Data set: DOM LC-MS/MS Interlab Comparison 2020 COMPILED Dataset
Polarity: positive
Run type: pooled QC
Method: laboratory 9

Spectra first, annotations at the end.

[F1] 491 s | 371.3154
• 55.0550|7 C4H7+
• 57.0706|19 C4H9+ from *CCCC
• 71.0861|22 C5H11+
• 83.0498|5
• 101.0601|42 C5H9O2+
• 111.0443|43 C6H7O2+
• 129.0547|75 C6H9O3+
• 147.0651|100 C6H11O4+
• 227.1748|5
• 241.1798|2 C14H25O3+ from *C(=O)CCCCC(=O)OCC(CC)CCCC
• 279.2313|2
• 280.8131|11
• 347.8190|6
[F2] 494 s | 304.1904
• 109.1015|2
• 133.1012|5 C10H13+
• 137.0596|100 C8H9O2+
• 151.1116|3
• 152.0705|24 C8H10NO2+
• 168.1382|16 C10H18NO+
• 180.1382|2
• 180.8877|2
• 208.8828|12
• 226.8933|25
• 280.8673|11
[F3] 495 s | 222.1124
• 57.0706|1
• 58.0659|25 C3H8N+
• 59.0737|4
• 60.0815|2 C3H10N+
• 91.0546|7 C7H7+
• 96.8812|1
• 116.0530|3
• 118.0414|1
• 119.0493|27 C8H7O+
• 135.0441|7 C8H7O2+
• 145.0647|1
• 153.9802|2
• 154.9881|1
• 163.0388|13 C9H7O3+
• 163.0751|6 C10H11O2+
• 172.1151|2
• 175.9619|3
• 176.1436|1
• 177.1270|1
• 178.1225|32 C11H16NO+
• 198.9775|3
• 222.1122|100 C12H16NO3+ (precursor)
[F4] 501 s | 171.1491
• 55.0550|6 C4H7+
• 57.0707|4 C4H9+
• 58.0295|7 C2H4NO+
• 69.0705|6 C5H9+
• 72.0450|32 C3H6NO+
• 83.0861|14 C6H11+
• 89.0714|57 C3H9N2O+
• 97.0652|4 C6H9O+
• 101.0793|4
• 107.0859|4 C8H11+
• 111.0444|4
• 111.0808|3 C7H11O+
• 113.9639|4
• 114.0916|3 C6H12NO+
• 115.0949|4
• 125.0962|3 C8H13O+
• 128.9509|6
• 140.1150|4
• 146.9612|7
• 147.9616|3
• 148.9770|3
• 171.1491|100 C9H19N2O+ (precursor)
[F5] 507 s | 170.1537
• 57.0706|12 C4H9+
• 69.0705|51 C5H9+
• 71.0862|9 C5H11+
• 72.0814|6 C4H10N+
• 81.0704|20 C6H9+
• 83.0860|12 C6H11+
• 86.0605|13
• 93.0703|13 C7H9+
• 95.0859|18 C7H11+
• 97.0651|30 C6H9O+
• 100.0760|30 C5H10NO+
• 107.0858|18 C8H11+
• 109.1014|12 C8H13+
• 111.0807|12 C7H11O+
• 111.1170|23 C8H15+
• 114.0915|37 C6H12NO+
• 128.9508|24
• 135.1167|64 C10H15+
• 146.9612|20
• 146.9814|4
• 153.1272|75 C10H17O+
• 170.1537|100 C10H20NO+ (precursor)
[F6] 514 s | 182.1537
• 58.0295|6 C2H4NO+
• 67.0549|3 C5H7+
• 69.0705|21 C5H9+
• 81.0704|4 C6H9+
• 83.0860|2 C6H11+
• 84.0813|3 C5H10N+
• 93.0702|3 C7H9+
• 100.0760|4 C5H10NO+
• 105.0702|4 C8H9+
• 107.0858|7 C8H11+
• 109.1014|21 C8H13+
• 114.0915|9 C6H12NO+
• 123.1170|5 C9H15+
• 126.0914|10 C7H12NO+
• 133.1011|18 C10H13+
• 135.1168|7 C10H15+
• 138.1276|4 C9H16N+
• 147.1168|2 C11H15+
• 151.1116|9 C10H15O+
• 153.1273|8 C10H17O+
• 165.1271|2 C11H17O+
• 182.1538|100 C11H20NO+ (precursor)
[F7] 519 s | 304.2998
• 58.0659|9 C3H8N+
• 91.0547|32 C7H7+
• 96.8798|1
• 152.0706|4
• 212.2371|21 C14H30N+
• 304.2996|100 C21H38N+ (precursor)
[F8] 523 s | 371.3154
• 55.0550|5 C4H7+
• 57.0707|17 C4H9+
• 71.0862|22 C5H11+
• 83.0497|6
• 101.0601|41 C5H9O2+
• 111.0443|42 C6H7O2+
• 129.0547|63 C6H9O3+
• 147.0651|100 C6H11O4+
• 227.1752|5
• 268.2631|34
• 280.8136|3
[F9] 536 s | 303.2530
• 55.0550|4 C4H7+
• 57.0343|7 C3H5O+
• 57.0707|99 C4H9+
• 67.0549|16 C5H7+
• 69.0706|24 C5H9+
• 71.0862|94 C5H11+
• 75.0446|3 C3H7O2+
• 81.0705|36 C6H9+
• 83.0860|13 C6H11+
• 85.1017|56 C6H13+
• 88.0219|3
• 95.0859|76 C7H11+
• 97.1017|18 C7H13+
• 109.1015|42 C8H13+
• 111.1171|19 C8H15+
• 116.0530|13
• 123.1169|20 C9H15+
• 137.1324|11 C10H17+
• 193.1949|4 C14H25+
• 211.2054|65 C14H27O+
• 229.2158|16 C14H29O2+
• 285.2421|100 C17H33O3+
[F10] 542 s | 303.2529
• 55.0550|6 C4H7+
• 57.0343|8 C3H5O+
• 57.0706|97 C4H9+
• 67.0549|27 C5H7+
• 69.0705|23 C5H9+
• 71.0862|89 C5H11+
• 81.0704|40 C6H9+
• 83.0861|14 C6H11+
• 85.0653|6 C5H9O+
• 85.1017|59 C6H13+
• 95.0859|64 C7H11+
• 97.1016|20 C7H13+
• 109.1015|32 C8H13+
• 111.1171|19 C8H15+
• 123.1169|23 C9H15+
• 131.0703|3
• 137.1322|11 C10H17+
• 211.2054|55 C14H27O+
• 229.2162|14 C14H29O2+
• 285.1479|6
• 285.1848|3
• 285.2421|100 C17H33O3+
[F11] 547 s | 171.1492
• 55.0550|5 C4H7+
• 57.0706|3 C4H9+
• 69.0706|4 C5H9+
• 72.0450|31 C3H6NO+
• 73.0291|4
• 83.0860|14 C6H11+
• 89.0714|57 C3H9N2O+
• 93.0702|3 C7H9+
• 97.0652|2 C6H9O+
• 107.0858|4 C8H11+
• 111.0443|5
• 111.0806|4 C7H11O+
• 125.0598|2
• 125.0962|3 C8H13O+
• 125.9610|4
• 128.9509|2
• 130.9664|6
• 146.9612|4
• 147.9449|4
• 148.9769|16
• 153.0908|2
• 171.1490|100 C9H19N2O+ (precursor)
[F12] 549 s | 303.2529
• 57.0343|6 C3H5O+
• 57.0707|96 C4H9+
• 67.0549|26 C5H7+
• 69.0704|30 C5H9+
• 71.0862|100 C5H11+
• 81.0704|47 C6H9+
• 83.0860|17 C6H11+
• 85.1017|45 C6H13+
• 93.0703|6
• 95.0860|67 C7H11+
• 96.8799|6
• 97.1015|8 C7H13+
• 109.1015|41 C8H13+
• 111.1171|7 C8H15+
• 113.0598|6
• 123.1168|20 C9H15+
• 131.0701|5
• 133.1013|7
• 137.1325|8 C10H17+
• 211.2056|53 C14H27O+
• 285.1480|12
• 285.2421|96 C17H33O3+
[F13] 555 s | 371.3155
• 55.0550|7 C4H7+
• 57.0707|13 C4H9+
• 71.0862|19 C5H11+
• 83.0496|5
• 96.8801|5
• 101.0601|35 C5H9O2+
• 111.0443|38 C6H7O2+
• 121.1013|2
• 129.0547|66 C6H9O3+
• 147.0651|100 C6H11O4+
• 227.1754|2
• 268.2632|33
[F14] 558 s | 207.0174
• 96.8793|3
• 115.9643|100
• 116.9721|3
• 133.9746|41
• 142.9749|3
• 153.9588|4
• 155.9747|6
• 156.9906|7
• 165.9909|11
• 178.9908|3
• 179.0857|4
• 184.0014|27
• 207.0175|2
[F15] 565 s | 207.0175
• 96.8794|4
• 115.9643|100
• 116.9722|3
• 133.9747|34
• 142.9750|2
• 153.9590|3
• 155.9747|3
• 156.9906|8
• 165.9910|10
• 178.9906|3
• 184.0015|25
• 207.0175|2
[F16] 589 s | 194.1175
• 58.0659|10 C3H8N+
• 68.0463|2
• 135.0440|34 C8H7O2+
• 149.0596|1
• 194.1174|100 C11H16NO2+ (precursor)
[F17] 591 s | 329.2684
• 57.0707|26 C4H9+
• 67.0549|28 C5H7+
• 69.0706|38 C5H9+
• 71.0862|19 C5H11+
• 81.0704|50 C6H9+
• 83.0861|42 C6H11+
• 93.0704|22 C7H9+
• 95.0859|45 C7H11+
• 97.0653|23 C6H9O+
• 97.1016|38 C7H13+
• 98.9846|27
• 107.0859|29 C8H11+
• 109.1015|29 C8H13+
• 121.1013|84 C9H13+
• 123.1170|37 C9H15+
• 135.1168|67 C10H15+
• 137.1325|19 C10H17+
• 149.1324|40 C11H17+
• 219.2106|100 C16H27+
• 237.2210|75 C16H29O+
• 255.2317|14 C16H31O2+
• 311.2578|41 C19H35O3+
[F18] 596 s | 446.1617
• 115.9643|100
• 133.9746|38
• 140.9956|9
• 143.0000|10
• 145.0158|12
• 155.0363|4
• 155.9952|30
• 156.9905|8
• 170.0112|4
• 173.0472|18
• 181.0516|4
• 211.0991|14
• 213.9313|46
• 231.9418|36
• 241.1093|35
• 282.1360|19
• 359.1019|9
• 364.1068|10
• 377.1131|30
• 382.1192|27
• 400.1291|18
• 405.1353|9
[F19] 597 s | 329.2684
• 55.0550|16 C4H7+
• 57.0706|28 C4H9+
• 67.0549|32 C5H7+
• 69.0705|44 C5H9+
• 71.0861|18 C5H11+
• 81.0704|57 C6H9+
• 83.0860|48 C6H11+
• 93.0703|29 C7H9+
• 95.0859|52 C7H11+
• 97.0652|25 C6H9O+
• 97.1016|41 C7H13+
• 107.0858|34 C8H11+
• 109.1014|28 C8H13+
• 121.1013|100 C9H13+
• 123.1169|29 C9H15+
• 135.1168|73 C10H15+
• 137.1323|27 C10H17+
• 149.1324|39 C11H17+
• 163.1480|19 C12H19+
• 219.2105|97 C16H27+
• 237.2209|84 C16H29O+
• 311.2576|50
[F20] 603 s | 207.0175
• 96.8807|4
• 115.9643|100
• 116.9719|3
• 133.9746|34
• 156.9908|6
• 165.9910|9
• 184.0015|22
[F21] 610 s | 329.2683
• 55.0550|18 C4H7+
• 57.0707|21 C4H9+
• 67.0549|32 C5H7+
• 69.0705|45 C5H9+
• 71.0862|15 C5H11+
• 81.0704|62 C6H9+
• 83.0861|46 C6H11+
• 93.0703|26 C7H9+
• 95.0860|43 C7H11+
• 97.0651|22 C6H9O+
• 97.1016|36 C7H13+
• 107.0859|35 C8H11+
• 109.1015|30 C8H13+
• 111.0807|14 C7H11O+
• 121.1013|97 C9H13+
• 123.1169|33 C9H15+
• 135.1168|72 C10H15+
• 137.1326|22 C10H17+
• 149.1324|40 C11H17+
• 219.2105|100 C16H27+
• 237.2210|79 C16H29O+
• 311.2577|50 C19H35O3+
[F22] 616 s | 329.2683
• 55.0550|18 C4H7+
• 57.0706|24 C4H9+
• 67.0549|31 C5H7+
• 69.0706|36 C5H9+
• 71.0862|19 C5H11+
• 81.0705|53 C6H9+
• 83.0861|47 C6H11+
• 93.0703|24 C7H9+
• 95.0859|48 C7H11+
• 97.0652|21 C6H9O+
• 97.1016|39 C7H13+
• 107.0858|31 C8H11+
• 109.1015|31 C8H13+
• 121.1013|93 C9H13+
• 123.1169|29 C9H15+
• 135.1168|73 C10H15+
• 137.1325|21 C10H17+
• 149.1324|38 C11H17+
• 187.1116|60
• 219.2106|100 C16H27+
• 237.2211|83 C16H29O+
• 311.2578|56 C19H35O3+
[F23] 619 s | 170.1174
• 55.0550|6 C4H7+
• 57.0343|10 C3H5O+
• 67.0549|15 C5H7+
• 79.0548|37 C6H7+
• 81.0704|12 C6H9+
• 83.0861|6 C6H11+
• 91.0547|10 C7H7+
• 93.0703|73 C7H9+
• 97.1016|13 C7H13+
• 107.0858|76 C8H11+
• 109.0651|12 C7H9O+
• 109.1014|7 C8H13+
• 110.0967|7 C7H12N+
• 111.0807|18 C7H11O+
• 117.0701|11 C9H9+
• 125.0962|50 C8H13O+
• 128.9509|5
• 135.0804|100 C9H11O+
• 146.9613|6
• 152.1069|18 C9H14NO+
• 153.0909|43 C9H13O2+
• 170.1173|26 C9H16NO2+ (precursor)
[F24] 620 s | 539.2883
• 57.0343|15 C3H5O+
• 57.0706|50 C4H9+
• 69.0341|18 C4H5O+
• 69.0705|16 C5H9+
• 71.0862|45 C5H11+
• 73.0290|44 C3H5O2+
• 81.0341|16 C5H5O+
• 81.0704|29 C6H9+
• 83.0861|32 C6H11+
• 85.0289|28 C4H5O2+
• 85.1017|30 C6H13+
• 95.0859|46 C7H11+
• 99.0444|17 C5H7O2+
• 109.0287|52 C6H5O2+
• 109.1015|29 C8H13+
• 111.0443|46 C6H7O2+
• 127.0390|46 C6H7O3+
• 132.9954|29 C4H5O3S+
• 191.0007|43 C6H7O5S+
• 239.2367|89 C16H31O+
• 313.2734|50 C19H37O3+
• 539.2883|100 C25H47O10S+ (precursor)
[F25] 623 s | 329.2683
• 55.0550|18 C4H7+
• 57.0706|21 C4H9+
• 67.0549|28 C5H7+
• 67.8804|35
• 69.0705|43 C5H9+
• 71.0862|17 C5H11+
• 81.0704|57 C6H9+
• 83.0860|44 C6H11+
• 93.0703|24 C7H9+
• 95.0860|46 C7H11+
• 97.0653|17 C6H9O+
• 97.1016|39 C7H13+
• 107.0858|29 C8H11+
• 109.1015|30 C8H13+
• 121.1013|83 C9H13+
• 123.1169|31 C9H15+
• 135.1168|69 C10H15+
• 137.1324|23 C10H17+
• 149.1324|33 C11H17+
• 219.2105|100 C16H27+
• 237.2210|79 C16H29O+
• 311.2576|46

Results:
F1 (371.3154): [M+H]+, C22H42O4, CCCCC(CC)COC(=O)CCCCC(=O)OCC(CC)CCCC, Di(2-ethylhexyl) adipate [level 2]. (Lipids and lipid-like molecules / Fatty Acyls)
F2 (304.1904): The ion is C18H26NO3+. Likely class: Phenols.
F3 (222.1124): The ion is C12H16NO3+.
Possible structures for C12H16NO3 [M]+ (probability): C[N+](C)(C)CC(=O)c1ccc(C(=O)O)cc1 (in silico) 0.09; C[N+](C)(C)C(C(=O)O)C(=O)c1ccccc1 (in silico) 0.07; not listed 0.84
F4 (171.1491): Ion C9H19N2O+, likely [M+H]+ of C9H18N2O; structure open.
F5 (170.1537): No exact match. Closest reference: 10-Hydroxydecanoic acid, O=C(O)CCCCCCCCCO ([M+H-H2O]+ 171.1380), shifted by -0.9840 (+HN -O). That gives C10H20NO+. Probably O replaced by NH (such as acid to amide); the site is not known. The formula is firmer than the structure.
F6 (182.1537): Ion C11H20NO+, likely [M+H]+ of C11H19NO; structure open.
F7 (304.2998): [M]+ of C21H38N: Benzododecinium, CCCCCCCCCCCC[N+](C)(C)Cc1ccccc1, or an isomer much like it. Likely class: Benzene and substituted derivatives.
Possible structures for C21H38N [M]+ (probability): Benzododecinium, CCCCCCCCCCCC[N+](C)(C)Cc1ccccc1 0.48; not listed 0.52
F8 (371.3154): Tentative: Di(2-ethylhexyl) adipate (C22H42O4, [M+H]+), CCCCC(CC)COC(=O)CCCCC(=O)OCC(CC)CCCC, or a close isomer. (Fatty Acyls)
F9 (303.2530): C17H34O4, seen as [M+H]+: MG 14:0. Compound class: monoacylglycerol.
F10 (303.2529): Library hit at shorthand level: MG 14:0 | C17H34O4 | [M+H]+. Compound class: monoacylglycerol.
F11 (171.1492): Ion C9H19N2O+, likely [M+H]+ of C9H18N2O; structure open.
Possible structures for C9H18N2O [M+H]+ (probability): 3-Cyclohexyl-1,1-dimethylurea, CN(C)C(=O)NC1CCCCC1 0.26; not listed 0.74
F12 (303.2529): MG 14:0, C17H34O4, [M+H]+ (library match). Class: monoacylglycerol.
F13 (371.3155): [M+H]+ of C22H42O4. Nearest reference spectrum Di(2-ethylhexyl) adipate, CCCCC(CC)COC(=O)CCCCC(=O)OCC(CC)CCCC; the fit is partial, so an isomer is as likely. Compound class: Fatty Acyls.
F14 (207.0174): Unknown.
F15 (207.0175): Unassigned.
F16 (194.1175): Ion C11H16NO2+, likely [M+H]+ of C11H15NO2; structure open.
Possible structures for C11H15NO2 [M+H]+ (probability): 1,3-Benzodioxolylbutanamine, CCC(N)Cc1ccc2c(c1)OCO2 0.24; 3-[[ethyl(methyl)amino]methyl]benzoic acid, CCN(C)Cc1cccc(C(=O)O)c1 0.04; not listed 0.72
F17 (329.2684): The ion is C19H37O4+. Likely class: Glycerolipids.
F18 (446.1617): No confident match or formula.
F19 (329.2684): The ion is C19H37O4+. Likely class: Glycerolipids.
F20 (207.0175): Not annotated.
F21 (329.2683): The ion is C19H37O4+. Likely class: Glycerolipids.
F22 (329.2683): The ion is C19H37O4+. Likely class: Glycerolipids.
F23 (170.1174): The ion is C9H16NO2+.
F24 (539.2883): The ion is C25H47O10S+. This ion alone may not settle the call.
F25 (329.2683): The ion is C19H37O4+. Likely class: Glycerolipids.
